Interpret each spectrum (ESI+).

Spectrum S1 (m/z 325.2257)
> 81.0699 Th, 291
> 84.0809 Th, 649 C5H10N+
> 86.0964 Th, 10000 C5H12N+
> 91.0542 Th, 5015 C7H7+
> 95.0858 Th, 299
> 109.1009 Th, 269
> 173.0597 Th, 899
> 233.1648 Th, 4170 C14H21N2O+ loss of C7H8
> 289.1800 Th, 262
> 325.2260 Th, 1425 precursor
Interpretation: Composition C21H29N2O+; not identified further. Likely class: Carboxylic acids and derivatives. Eluted at 4.7 min.

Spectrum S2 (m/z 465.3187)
> 85.0650 Th, 853 C5H9O+
> 95.0854 Th, 1041 C7H11+
> 109.0650 Th, 1984 C7H9O+
> 113.0595 Th, 1072 C6H9O2+
> 121.1012 Th, 630 C9H13+
> 145.1008 Th, 928 C11H13+
> 147.1171 Th, 1026 C11H15+
> 159.1166 Th, 925 C12H15+
> 251.1796 Th, 2106 C19H23+
> 253.1949 Th, 3831 C19H25+
> 269.1897 Th, 4209
> 271.2054 Th, 10000 C19H27O+
> 287.2000 Th, 8481 C19H27O2+
> 289.2156 Th, 3401 C19H29O2+
> 305.2102 Th, 4924 C19H29O3+
> 389.2685 Th, 570 C24H37O4+ loss of C3H8O2
> 429.2986 Th, 689 C27H41O4+ loss of 2 H2O
> 447.3047 Th, 1169
Interpretation: Composition C27H45O6+; not identified further. Eluted at 4.7 min.

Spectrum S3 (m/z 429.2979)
> 81.0699 Th, 1501 C6H9+
> 85.0648 Th, 5371 C5H9O+
> 95.0855 Th, 2115 C7H11+
> 113.0596 Th, 3845 C6H9O2+
> 121.1012 Th, 1837 C9H13+
> 145.1012 Th, 1746 C11H13+
> 147.1168 Th, 1978 C11H15+
> 157.1010 Th, 1724 C12H13+
> 159.1171 Th, 1504 C12H15+
> 169.1012 Th, 1632 C13H13+
> 251.1793 Th, 10000 C19H23+
> 253.1936 Th, 1460
> 269.1898 Th, 9678 C19H25O+
> 271.2041 Th, 1246
> 281.2261 Th, 1923 C21H29+
> 393.2783 Th, 3093 C27H37O2+ loss of 2 H2O
> 411.2887 Th, 8018 C27H39O3+ loss of H2O
> 429.3043 Th, 2688 precursor
Interpretation: Composition C27H41O4+; not identified further. Eluted at 4.8 min.

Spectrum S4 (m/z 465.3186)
> 85.0649 Th, 677 C5H9O+
> 107.0854 Th, 598 C8H11+
> 109.0648 Th, 2142 C7H9O+
> 113.0596 Th, 1183 C6H9O2+
> 133.1012 Th, 641 C10H13+
> 145.1010 Th, 798 C11H13+
> 147.1166 Th, 585 C11H15+
> 159.1166 Th, 721 C12H15+
> 251.1797 Th, 1141 C19H23+
> 253.1952 Th, 2288 C19H25+
> 269.1893 Th, 3923
> 270.1933 Th, 1094
> 271.2052 Th, 10000 C19H27O+
> 287.2000 Th, 3704 C19H27O2+
> 289.2155 Th, 3379 C19H29O2+
> 305.2106 Th, 1676 C19H29O3+
> 429.2971 Th, 760
> 447.3104 Th, 715 C27H43O5+ loss of H2O
Interpretation: Ion C27H45O6+, likely [M+H]+ of C27H44O6; structure open. Eluted at 4.8 min.

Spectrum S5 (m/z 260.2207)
> 57.0702 Th, 156
> 70.0652 Th, 482 C4H8N+
> 71.0855 Th, 204
> 73.0283 Th, 2006 C3H5O2+
> 88.0392 Th, 533 C3H6NO2+
> 88.0756 Th, 5752 C4H10NO+
> 102.0550 Th, 1190 C4H8NO2+
> 106.0861 Th, 1039 C4H12NO2+
> 113.0709 Th, 145
> 116.0705 Th, 4871 C5H10NO2+
> 131.0017 Th, 160
> 133.0648 Th, 249
> 149.0122 Th, 585
> 172.9523 Th, 205
> 177.0069 Th, 535
> 199.1690 Th, 3198 C12H23O2+ loss of C2H7NO
> 242.2101 Th, 520
> 260.2216 Th, 10000 precursor
Interpretation: Ion C14H30NO3+, likely [M+H]+ of C14H29NO3; structure open. Eluted at 4.9 min.
Candidates for C14H29NO3 [M+H]+, with the chance of each: 0.41 N,N-bis(2-hydroxyethyl)decanamide, CCCCCCCCCC(=O)N(CCO)CCO | 0.59 none of these

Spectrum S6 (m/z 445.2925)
> 85.0648 Th, 2549 C5H9O+
> 95.0856 Th, 1595 C7H11+
> 109.1012 Th, 1633 C8H13+
> 113.0597 Th, 2910 C6H9O2+
> 121.0647 Th, 2041 C8H9O+
> 125.0962 Th, 1823 C8H13O+
> 131.0856 Th, 1506 C10H11+
> 153.0907 Th, 3469 C9H13O2+
> 195.1014 Th, 10000 C11H15O3+
> 213.1635 Th, 2412 C16H21+
> 253.1941 Th, 2544 C19H25+
> 267.1734 Th, 3630 C19H23O+
> 269.1896 Th, 2800 C19H25O+
> 271.2040 Th, 1859
> 285.1852 Th, 1848 C19H25O2+
> 391.2632 Th, 1741 C27H35O2+ loss of 3 H2O
> 409.2732 Th, 5728 C27H37O3+ loss of 2 H2O
> 427.2847 Th, 6812 C27H39O4+ loss of H2O
Interpretation: Composition C27H41O5+; not identified further. Eluted at 5.0 min.

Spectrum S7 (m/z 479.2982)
> 109.0649 Th, 1279 C7H9O+
> 145.1011 Th, 486 C11H13+
> 147.1170 Th, 943 C11H15+
> 159.1172 Th, 403 C12H15+
> 191.1064 Th, 3840 C12H15O2+
> 251.1794 Th, 414 C19H23+
> 253.1948 Th, 5229 C19H25+
> 269.1896 Th, 940 C19H25O+
> 271.2054 Th, 10000 C19H27O+
> 273.1840 Th, 402 C18H25O2+
> 283.1689 Th, 578
> 285.1845 Th, 509 C19H25O2+
> 287.1999 Th, 1458 C19H27O2+
> 289.2166 Th, 612 C19H29O2+
> 301.1797 Th, 886 C19H25O3+
> 305.2111 Th, 453 C19H29O3+
> 461.2863 Th, 604
> 479.3020 Th, 1006 precursor
Interpretation: Composition C27H43O7+; not identified further. Eluted at 5.1 min.

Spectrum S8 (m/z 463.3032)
> 85.0648 Th, 1292 C5H9O+
> 95.0855 Th, 1255 C7H11+
> 107.0855 Th, 1298 C8H11+
> 109.0648 Th, 1214 C7H9O+
> 113.0598 Th, 1333 C6H9O2+
> 121.1007 Th, 1311 C9H13+
> 147.1169 Th, 3157 C11H15+
> 251.1793 Th, 2637 C19H23+
> 253.1942 Th, 3035 C19H25+
> 267.1749 Th, 1929
> 269.1895 Th, 10000 C19H25O+
> 271.2050 Th, 6958 C19H27O+
> 285.1842 Th, 4832 C19H25O2+
> 287.2000 Th, 5845 C19H27O2+
> 289.2159 Th, 1776 C19H29O2+
> 303.1945 Th, 3738 C19H27O3+
> 427.2854 Th, 2438 C27H39O4+ loss of 2 H2O
> 445.2940 Th, 1234 C27H41O5+ loss of H2O
Interpretation: Composition C27H43O6+; not identified further. Eluted at 5.1 min.

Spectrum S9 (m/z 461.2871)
> 81.0699 Th, 2686 C6H9+
> 99.0440 Th, 5200 C5H7O2+
> 101.0595 Th, 3176 C5H9O2+
> 107.0855 Th, 2649 C8H11+
> 127.0390 Th, 2585 C6H7O3+
> 145.1012 Th, 2871 C11H13+
> 159.1169 Th, 2184 C12H15+
> 221.1167 Th, 2363 C13H17O3+
> 251.1790 Th, 5312 C19H23+
> 269.1895 Th, 8887 C19H25O+
> 283.1685 Th, 2163 C19H23O2+
> 285.1838 Th, 2947 C19H25O2+
> 287.1994 Th, 6069 C19H27O2+
> 301.1794 Th, 2484 C19H25O3+
> 389.2495 Th, 6274
> 407.2582 Th, 3755 C27H35O3+ loss of 3 H2O
> 425.2675 Th, 10000 C27H37O4+ loss of 2 H2O
> 443.2813 Th, 4285
Interpretation: Composition C27H41O6+; not identified further. Eluted at 5.1 min.

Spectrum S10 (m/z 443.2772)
> 95.0856 Th, 1288 C7H11+
> 99.0439 Th, 1570 C5H7O2+
> 101.0598 Th, 2072 C5H9O2+
> 107.0854 Th, 1016 C8H11+
> 115.0752 Th, 1556 C6H11O2+
> 121.1012 Th, 1069 C9H13+
> 133.1011 Th, 952 C10H13+
> 143.0699 Th, 1727 C7H11O3+
> 169.1012 Th, 897 C13H13+
> 201.1636 Th, 1171 C15H21+
> 221.1149 Th, 1721
> 251.1793 Th, 2281 C19H23+
> 264.1455 Th, 1128
> 269.1895 Th, 3674 C19H25O+
> 283.1674 Th, 958
> 407.2563 Th, 3123 C27H35O3+ loss of 2 H2O
> 425.2674 Th, 10000 C27H37O4+ loss of H2O
> 443.2831 Th, 2329 precursor
Interpretation: Composition C27H39O5+; not identified further. Likely class: Steroids and steroid derivatives. Eluted at 5.1 min.

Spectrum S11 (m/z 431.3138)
> 95.0493 Th, 601 C6H7O+
> 95.0856 Th, 705 C7H11+
> 109.0651 Th, 668 C7H9O+
> 109.1012 Th, 654 C8H13+
> 119.0854 Th, 774 C9H11+
> 121.0648 Th, 1898 C8H9O+
> 121.1011 Th, 627 C9H13+
> 137.0961 Th, 1356 C9H13O+
> 165.0909 Th, 3193 C10H13O2+
> 179.1064 Th, 2693 C11H15O2+
> 215.1793 Th, 9424 C16H23+
> 233.1897 Th, 2861 C16H25O+
> 253.1952 Th, 999 C19H25+
> 271.2055 Th, 1808 C19H27O+
> 317.2473 Th, 3923 C21H33O2+
> 395.2942 Th, 1351 C27H39O2+ loss of 2 H2O
> 413.3047 Th, 10000 C27H41O3+ loss of H2O
> 431.3191 Th, 598 precursor
Interpretation: Composition C27H43O4+; not identified further. Eluted at 5.1 min.

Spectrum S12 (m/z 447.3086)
> 121.0646 Th, 346
> 145.1013 Th, 379 C11H13+
> 165.0909 Th, 438 C10H13O2+
> 179.1067 Th, 569
> 203.1790 Th, 900
> 213.1634 Th, 555 C16H21+
> 215.1796 Th, 355 C16H23+
> 253.1955 Th, 630 C19H25+
> 269.1897 Th, 771 C19H25O+
> 271.2058 Th, 868 C19H27O+
> 287.2003 Th, 445 C19H27O2+
> 297.2210 Th, 1078 C21H29O+
> 315.2314 Th, 457
> 343.2262 Th, 405 C22H31O3+
> 375.2690 Th, 638 C27H35O+ loss of H8O4
> 393.2783 Th, 2412 C27H37O2+ loss of 3 H2O
> 411.2891 Th, 10000 C27H39O3+ loss of 2 H2O
> 429.3017 Th, 1522
Interpretation: Level 3: related to the [M+H]+ ion of Nor-3k, 7a-COOH, CC(CC(=O)O)C1CCC2C3C(O)CC4CC(=O)CCC4(C)C3CCC12C, with +C4H6O (+70.0419 Da). Likely C27H42O5, observed as [M+H]+. The scaffold is a hypothesis. Eluted at 5.1 min.

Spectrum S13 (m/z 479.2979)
> 99.0440 Th, 1898 C5H7O2+
> 143.0705 Th, 1880 C7H11O3+
> 145.1013 Th, 712 C11H13+
> 147.1168 Th, 692 C11H15+
> 191.1065 Th, 10000 C12H15O2+
> 199.1481 Th, 1415 C15H19+
> 251.1795 Th, 1525 C19H23+
> 253.1947 Th, 1135 C19H25+
> 269.1896 Th, 4021 C19H25O+
> 271.2046 Th, 3567 C19H27O+
> 283.1692 Th, 1921
> 287.1997 Th, 4136 C19H27O2+
> 289.2156 Th, 2659 C19H29O2+
> 299.2360 Th, 709 C21H31O+
> 301.1784 Th, 3789 C19H25O3+
> 305.2108 Th, 1620 C19H29O3+
> 319.1907 Th, 2524 C19H27O4+
> 425.2693 Th, 1465 C27H37O4+ loss of 3 H2O
Interpretation: Composition C27H43O7+; not identified further. Eluted at 5.2 min.

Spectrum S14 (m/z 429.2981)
> 85.0648 Th, 4644 C5H9O+
> 95.0854 Th, 1488 C7H11+
> 109.0648 Th, 2207 C7H9O+
> 113.0595 Th, 4153 C6H9O2+
> 119.0856 Th, 1583 C9H11+
> 121.1010 Th, 1440 C9H13+
> 145.1013 Th, 1510 C11H13+
> 159.1171 Th, 1932 C12H15+
> 169.1012 Th, 1561 C13H13+
> 251.1792 Th, 7217 C19H23+
> 253.1947 Th, 3752 C19H25+
> 269.1895 Th, 10000 C19H25O+
> 271.2057 Th, 2457 C19H27O+
> 281.2265 Th, 2529 C21H29+
> 287.2021 Th, 2280
> 393.2784 Th, 2169 C27H37O2+ loss of 2 H2O
> 411.2889 Th, 3530 C27H39O3+ loss of H2O
> 429.3028 Th, 2065 precursor
Interpretation: Composition C27H41O4+; not identified further. Eluted at 5.2 min.

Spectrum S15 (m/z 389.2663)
> 95.0854 Th, 1544 C7H11+
> 131.0489 Th, 710 C9H7O+
> 137.0596 Th, 1282 C8H9O2+
> 145.1011 Th, 735 C11H13+
> 159.1168 Th, 717 C12H15+
> 199.1485 Th, 635 C15H19+
> 227.1431 Th, 614 C16H19O+
> 235.1475 Th, 1523
> 243.1374 Th, 1398 C16H19O2+
> 245.1533 Th, 1946 C16H21O2+
> 253.1590 Th, 1602
> 271.1687 Th, 1173 C18H23O2+
> 307.2415 Th, 1144 C23H31+ loss of CH6O4
> 317.2259 Th, 2257 C24H29+ loss of H8O4
> 335.2368 Th, 6885 C24H31O+ loss of 3 H2O
> 343.2625 Th, 731 C23H35O2+ loss of CH2O2
> 353.2469 Th, 10000 C24H33O2+ loss of 2 H2O
> 371.2574 Th, 5098 C24H35O3+ loss of H2O
Interpretation: Composition C24H37O4+; not identified further. Likely class: Steroids and steroid derivatives. Eluted at 5.2 min.

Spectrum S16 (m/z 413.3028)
> 67.0543 Th, 978 C5H7+
> 81.0699 Th, 2252 C6H9+
> 85.0649 Th, 1981 C5H9O+
> 100.0756 Th, 3677
> 107.0855 Th, 1869 C8H11+
> 109.1013 Th, 1884 C8H13+
> 113.0597 Th, 2013 C6H9O2+
> 145.1011 Th, 1041 C11H13+
> 147.1168 Th, 1906 C11H15+
> 159.1172 Th, 2264 C12H15+
> 213.1633 Th, 1678 C16H21+
> 215.1788 Th, 2749 C16H23+
> 253.1949 Th, 10000 C19H25+
> 271.2055 Th, 4692 C19H27O+
> 277.1794 Th, 1830 C17H25O3+
> 358.2360 Th, 2168
> 395.2941 Th, 4727 C27H39O2+ loss of H2O
> 413.3035 Th, 2343 precursor
Interpretation: Composition C27H41O3+; not identified further. Eluted at 5.2 min.

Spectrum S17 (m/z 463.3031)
> 85.0649 Th, 1470 C5H9O+
> 95.0856 Th, 1364 C7H11+
> 99.0439 Th, 1171 C5H7O2+
> 109.0648 Th, 1713 C7H9O+
> 113.0596 Th, 1156 C6H9O2+
> 147.1170 Th, 1322 C11H15+
> 159.1169 Th, 1214 C12H15+
> 251.1795 Th, 1851 C19H23+
> 253.1944 Th, 3838 C19H25+
> 267.1743 Th, 1571
> 269.1898 Th, 10000 C19H25O+
> 271.2054 Th, 6533 C19H27O+
> 285.1844 Th, 4053 C19H25O2+
> 287.1999 Th, 4099 C19H27O2+
> 289.2155 Th, 2397 C19H29O2+
> 303.1951 Th, 1678 C19H27O3+
> 427.2837 Th, 2263 C27H39O4+ loss of 2 H2O
> 445.2936 Th, 1749 C27H41O5+ loss of H2O
Interpretation: Composition C27H43O6+; not identified further. Eluted at 5.2 min.

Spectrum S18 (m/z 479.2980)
> 95.0855 Th, 571 C7H11+
> 99.0439 Th, 653 C5H7O2+
> 107.0855 Th, 343
> 121.1012 Th, 275
> 123.0804 Th, 276
> 125.0966 Th, 285
> 133.1009 Th, 358
> 147.1167 Th, 616 C11H15+
> 161.0954 Th, 276
> 169.1018 Th, 311
> 191.1065 Th, 10000 C12H15O2+
> 251.1787 Th, 1005 C19H23+
> 269.1895 Th, 2886 C19H25O+
> 283.1691 Th, 625
> 287.2000 Th, 4526 C19H27O2+
> 301.1791 Th, 900 C19H25O3+
> 305.2108 Th, 1631 C19H29O3+
> 425.2660 Th, 280
Interpretation: Composition C27H43O7+; not identified further. Eluted at 5.3 min.

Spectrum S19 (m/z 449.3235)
> 85.0648 Th, 696 C5H9O+
> 95.0856 Th, 308
> 109.1013 Th, 500 C8H13+
> 113.0596 Th, 1116 C6H9O2+
> 121.1013 Th, 438 C9H13+
> 143.1066 Th, 304
> 145.1014 Th, 362
> 147.1169 Th, 366
> 157.1015 Th, 304
> 159.1170 Th, 483 C12H15+
> 253.1949 Th, 6104
> 271.2053 Th, 8813 C19H27O+
> 283.2419 Th, 471 C21H31+
> 289.2159 Th, 10000 C19H29O2+
> 373.2718 Th, 617
> 395.2948 Th, 444 C27H39O2+ loss of 3 H2O
> 413.3034 Th, 286
> 431.3155 Th, 1475 C27H43O4+ loss of H2O
Interpretation: Ion C27H45O5+, likely [M+H]+ of C27H44O5; structure open. Likely class: Steroids and steroid derivatives. Eluted at 5.4 min.

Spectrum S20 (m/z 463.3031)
> 85.0647 Th, 3406 C5H9O+
> 95.0855 Th, 1310 C7H11+
> 99.0438 Th, 1982 C5H7O2+
> 101.0596 Th, 1348 C5H9O2+
> 113.0597 Th, 3674 C6H9O2+
> 145.1011 Th, 1373 C11H13+
> 251.1792 Th, 1293 C19H23+
> 253.1947 Th, 5918 C19H25+
> 267.1740 Th, 2051
> 269.1897 Th, 2974 C19H25O+
> 271.2054 Th, 10000 C19H27O+
> 285.1852 Th, 4087 C19H25O2+
> 287.2004 Th, 1252 C19H27O2+
> 289.2162 Th, 5044 C19H29O2+
> 303.1939 Th, 2152
> 409.2731 Th, 2107 C27H37O3+ loss of 3 H2O
> 427.2836 Th, 2290 C27H39O4+ loss of 2 H2O
> 445.2948 Th, 2732 C27H41O5+ loss of H2O
Interpretation: Composition C27H43O6+; not identified further. Eluted at 5.4 min.

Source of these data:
Sample origin: Ovis aries
Mass spectrometer: Q Exactive
Method: LC-MS/MS, Q Exactive, DDA
Material: feces
Extract: 50% methanol
Data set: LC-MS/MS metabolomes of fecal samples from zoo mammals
Keywords: Feces
MassIVE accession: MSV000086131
